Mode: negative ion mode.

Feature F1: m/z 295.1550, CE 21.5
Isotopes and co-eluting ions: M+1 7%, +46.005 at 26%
295.1545[63.5][C16H23O5- (precursor)] 277.1805[5.8] 251.1650[100.0][C15H23O3- (loss of CO2)] 238.0857[6.3] 235.0607[7.3] 194.0939[16.6][C11H14O3-•] 193.0861[50.0][C11H13O3-] 165.0909[7.0] 101.0593[12.6] 69.9561[4.9] 69.9518[5.9]
Ion C16H23O5-, likely [M-H]- of C16H24O5; structure open. Eluted at 1.1 min.
Ranked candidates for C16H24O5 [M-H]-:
  CC(C)C1OC(=O)C2C1C1CCC2(OC(=O)C(C)(C)C)O1: 7%
  CC(C)CCC(=O)C1(O)CC(=O)C(C(=O)CC(C)C)=C1O: 5%
  CC1=C(O)C(O)(CC(C)C)C(=O)C(C(=O)CC(C)C)=C1O (in silico): 4%
  CC(C)CCC1=C(O)C(O)C(=O)C(C(=O)CC(C)C)=C1O: 3%
  something else: 81%

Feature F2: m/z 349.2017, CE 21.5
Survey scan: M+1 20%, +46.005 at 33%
349.2021[100.0][C20H29O5- (precursor)] 331.1913[7.4][C20H27O4- (loss of H2O)] 313.1817[0.7] 305.2122[1.2][C19H29O3- (loss of CO2)] 305.1775[0.7] 289.1815[1.1][C18H25O3- (loss of C2H4O2)] 287.2008[2.0][C19H27O2- (loss of CH2O3)] 269.1910[0.8][C19H25O- (loss of CH4O4)] 251.8456[0.8] 251.1292[0.7][C14H19O4- (loss of C6H10O)] 250.8466[1.4] 207.1382[1.2][C13H19O2-] 189.1275[0.7][C13H17O-] 131.0535[0.5] 130.0497[1.3] 115.0752[1.0] 112.9840[0.6] 101.0593[0.5]
The ion is C20H29O5-. Eluted at 1.1 min.

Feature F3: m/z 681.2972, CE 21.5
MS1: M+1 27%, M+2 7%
624.7159[4.6] 593.2830[8.6] 551.2319[15.1] 509.2237[83.2][C22H37O13-] 491.2160[5.3] 467.1748[6.8] 425.1673[17.5][C17H29O12-] 407.1564[15.0][C17H27O11-] 323.0986[4.4][C12H19O10-] 287.1820[6.1] 287.1504[100.0][C14H23O6-] 243.1602[13.9][C13H23O4-] 185.0811[19.6][C9H13O4-] 141.0906[11.3] 129.0544[20.3] 101.0593[75.6]
Ion C30H49O17-, likely [M+HCOO]- of C29H48O15; structure open. Eluted at 1.1 min.
Ranked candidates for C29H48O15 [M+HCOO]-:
  CCC(C)C(=O)OC1C(CO)OC(OC2(CO)OC(COC(C)=O)C(O)C2O)C(OC(=O)C(C)CC)C1OC(=O)C(C)CC: 7%
  CCCCC(=O)OC1C(CO)OC(OC2(CO)OC(CO)C(OC(C)=O)C2O)C(OC(=O)CCCC)C1OC(=O)CCCC: 5%
  CCC(C)C(=O)OC1C(COC(C)=O)OC(OC2(CO)OC(CO)C(O)C2O)C(OC(=O)C(C)CC)C1OC(=O)C(C)CC (in silico): 3%
  something else: 85%

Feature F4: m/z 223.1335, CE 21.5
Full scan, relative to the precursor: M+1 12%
223.1337[100.0][C13H19O3- (precursor)] 195.1382[9.6][C12H19O2- (loss of CO)] 179.1433[0.6][C12H19O- (loss of CO2)] 166.0623[4.5]
The ion is C13H19O3-. May be an in-source fragment. Eluted at 1.3 min.

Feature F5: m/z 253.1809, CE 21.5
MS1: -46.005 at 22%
253.1803[100.0][C15H25O3- (precursor)] 209.1903[43.8][C14H25O- (loss of CO2)] 209.1543[45.8][C13H21O2- (loss of C2H4O)] 191.9316[4.9] 187.9364[5.1] 120.9072[5.0] 55.9406[4.7]
The ion is C15H25O3-. Eluted at 1.5 min.

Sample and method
Source: Solanum lycopersicum
MS platform: Thermo Q Exactive Plus Orbitrap
This injection: extract: isopropanol/chloroform/methanol lipid extraction; material: roots; method: C30 reversed phase, negative mode; treatment: hypoxia (48 h waterlogging); strain: Moneymaker; chromatography: Reversed phase; Thermo Accucore C30 (150 x 2.1mm,2.6um)
Title: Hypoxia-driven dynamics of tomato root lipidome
